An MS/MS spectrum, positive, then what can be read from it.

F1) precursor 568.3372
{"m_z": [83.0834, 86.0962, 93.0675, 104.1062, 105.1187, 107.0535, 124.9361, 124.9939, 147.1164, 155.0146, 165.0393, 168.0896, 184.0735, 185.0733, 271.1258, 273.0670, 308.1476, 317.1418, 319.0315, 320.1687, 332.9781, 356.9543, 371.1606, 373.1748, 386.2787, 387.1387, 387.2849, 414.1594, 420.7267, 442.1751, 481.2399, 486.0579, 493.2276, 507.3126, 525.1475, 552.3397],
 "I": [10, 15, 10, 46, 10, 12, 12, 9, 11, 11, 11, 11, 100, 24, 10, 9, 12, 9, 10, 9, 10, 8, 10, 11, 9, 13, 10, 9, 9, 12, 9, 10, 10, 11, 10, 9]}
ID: Fragments are those of a lysophosphatidylcholine. Mass fits LPC 22:6, C30H50NO7P, as [M+H]+. Elutes at 405 s.
Annotated peaks: 86.0962 = C5H12N+ | 104.1062 = C5H14NO+ | 147.1164 = C11H15+ | 184.0735 = C5H15NO4P+ | 273.0670 = C15H14O3P+ | 371.1606 = C18H28O6P+ loss of C12H23NO | 507.3126 = C28H46NO5P+•

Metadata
Organism or sample type: Mus musculus
Mass spectrometer: maXis
Study design: Metabolomes of organs from germ-free and specific pathogen free female mice were profiled to see how the microbiota shapes the chemistry of many body sites. Tissues were extracted with ethanol-water or methanol-water, with blanks and pooled mixes included.
Sex: female
Genotype: germ free
Health: healthy
Extract: methanol-water (1:1)
Method: extraction methanol-water (1:1); C18 positive ESI
Dataset: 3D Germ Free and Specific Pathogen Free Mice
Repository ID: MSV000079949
